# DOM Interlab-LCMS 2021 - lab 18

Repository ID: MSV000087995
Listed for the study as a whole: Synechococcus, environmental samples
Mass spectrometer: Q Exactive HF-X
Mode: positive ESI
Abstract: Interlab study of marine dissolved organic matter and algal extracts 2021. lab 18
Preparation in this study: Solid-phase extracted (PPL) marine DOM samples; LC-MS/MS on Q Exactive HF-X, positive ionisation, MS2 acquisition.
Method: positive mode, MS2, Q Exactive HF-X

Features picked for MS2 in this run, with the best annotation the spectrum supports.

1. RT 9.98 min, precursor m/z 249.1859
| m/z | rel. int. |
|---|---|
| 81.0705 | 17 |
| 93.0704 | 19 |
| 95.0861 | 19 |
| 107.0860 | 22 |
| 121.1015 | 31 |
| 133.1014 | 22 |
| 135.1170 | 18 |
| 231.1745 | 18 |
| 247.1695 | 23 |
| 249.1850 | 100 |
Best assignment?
Composition C16H25O2+; not identified further. (p = 1.00)

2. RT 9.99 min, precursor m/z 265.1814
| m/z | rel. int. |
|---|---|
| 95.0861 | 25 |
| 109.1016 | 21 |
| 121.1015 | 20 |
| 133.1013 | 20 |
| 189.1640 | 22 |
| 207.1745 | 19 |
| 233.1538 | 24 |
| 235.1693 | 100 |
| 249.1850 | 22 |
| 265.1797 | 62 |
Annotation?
Composition C16H25O3+; not identified further. (p = 0.99)

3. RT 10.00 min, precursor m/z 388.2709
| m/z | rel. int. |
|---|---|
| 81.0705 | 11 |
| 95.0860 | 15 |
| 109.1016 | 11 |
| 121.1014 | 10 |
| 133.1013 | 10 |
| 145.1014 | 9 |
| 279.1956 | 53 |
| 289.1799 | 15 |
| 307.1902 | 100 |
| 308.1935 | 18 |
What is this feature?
C20H38NO6+; most likely C20H34O6 as [M+NH4]+. No structure assigned. (p = 0.98)

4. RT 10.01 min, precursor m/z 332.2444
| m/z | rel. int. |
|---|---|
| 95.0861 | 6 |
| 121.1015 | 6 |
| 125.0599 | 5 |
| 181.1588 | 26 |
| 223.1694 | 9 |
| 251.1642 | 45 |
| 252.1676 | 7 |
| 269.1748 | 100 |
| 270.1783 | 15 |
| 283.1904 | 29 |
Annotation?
C17H34NO5+; most likely C17H30O5 as [M+NH4]+. No structure assigned. (p = 0.96)

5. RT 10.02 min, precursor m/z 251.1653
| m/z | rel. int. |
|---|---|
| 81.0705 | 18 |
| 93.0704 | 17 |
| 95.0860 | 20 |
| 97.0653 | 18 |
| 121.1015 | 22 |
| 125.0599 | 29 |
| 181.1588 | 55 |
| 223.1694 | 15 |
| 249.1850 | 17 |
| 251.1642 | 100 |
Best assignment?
Assigned ions: 181.1588 C12H21O+, 125.0599 C7H9O2+. Composition C15H23O3+; not identified further. (p = 1.00)

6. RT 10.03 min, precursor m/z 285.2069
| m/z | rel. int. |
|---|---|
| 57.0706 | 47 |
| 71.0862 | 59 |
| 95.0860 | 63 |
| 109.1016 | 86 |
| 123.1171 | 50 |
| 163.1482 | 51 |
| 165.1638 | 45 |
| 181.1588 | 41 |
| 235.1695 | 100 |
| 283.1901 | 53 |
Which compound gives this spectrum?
C16H29O4+; most likely C16H28O4 as [M+H]+. No structure assigned. (p = 0.95)

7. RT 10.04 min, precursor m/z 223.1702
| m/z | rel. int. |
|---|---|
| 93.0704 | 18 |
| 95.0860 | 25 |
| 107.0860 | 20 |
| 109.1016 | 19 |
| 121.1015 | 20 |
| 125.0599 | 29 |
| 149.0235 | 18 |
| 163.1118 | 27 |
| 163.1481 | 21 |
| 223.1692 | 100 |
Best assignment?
Composition C14H23O2+; not identified further. (p = 1.00)

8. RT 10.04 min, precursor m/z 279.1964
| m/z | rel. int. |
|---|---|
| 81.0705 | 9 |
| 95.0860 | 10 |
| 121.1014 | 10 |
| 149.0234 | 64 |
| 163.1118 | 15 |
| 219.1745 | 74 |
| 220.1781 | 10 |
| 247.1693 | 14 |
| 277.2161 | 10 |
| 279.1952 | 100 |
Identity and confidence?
Assigned ions: 247.1693 C16H23O2+, 219.1745 C15H23O+, 163.1118 C11H15O+, 95.0860 C7H11+. Composition C17H27O3+; not identified further. (p = 1.00)

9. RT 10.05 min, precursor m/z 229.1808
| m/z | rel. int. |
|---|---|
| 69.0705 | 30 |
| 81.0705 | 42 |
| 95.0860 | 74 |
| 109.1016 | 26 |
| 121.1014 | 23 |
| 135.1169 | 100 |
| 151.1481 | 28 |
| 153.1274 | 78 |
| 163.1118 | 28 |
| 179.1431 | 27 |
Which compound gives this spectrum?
C13H25O3+; most likely C13H24O3 as [M+H]+. No structure assigned. (p = 0.95)

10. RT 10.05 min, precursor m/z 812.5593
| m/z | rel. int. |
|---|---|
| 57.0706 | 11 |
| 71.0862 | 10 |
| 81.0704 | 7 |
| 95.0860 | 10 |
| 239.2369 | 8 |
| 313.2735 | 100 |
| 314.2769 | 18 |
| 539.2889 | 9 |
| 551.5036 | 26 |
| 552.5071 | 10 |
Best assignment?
Fragments are those of a sulfoquinovosyldiacylglycerol. Mass fits SQDG 16:0_16:0, C41H78O12S, as [M+NH4]+.

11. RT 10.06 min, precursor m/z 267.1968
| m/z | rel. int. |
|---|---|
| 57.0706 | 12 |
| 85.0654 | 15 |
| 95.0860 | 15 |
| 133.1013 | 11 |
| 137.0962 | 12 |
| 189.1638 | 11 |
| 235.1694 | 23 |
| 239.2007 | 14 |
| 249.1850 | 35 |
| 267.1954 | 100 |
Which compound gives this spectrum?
Composition C16H27O3+; not identified further. (p = 1.00)

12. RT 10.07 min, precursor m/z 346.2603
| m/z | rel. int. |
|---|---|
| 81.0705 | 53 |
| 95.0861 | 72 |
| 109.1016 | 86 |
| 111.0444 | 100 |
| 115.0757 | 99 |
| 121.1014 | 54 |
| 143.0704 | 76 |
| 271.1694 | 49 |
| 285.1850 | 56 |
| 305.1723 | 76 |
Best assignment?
Fragment formulas: 143.0704 C7H11O3+, 115.0757 C6H11O2+, 111.0444 C6H7O2+, 109.1016 C8H13+. C18H36NO5+; most likely C18H32O5 as [M+NH4]+. No structure assigned. (p = 0.96)
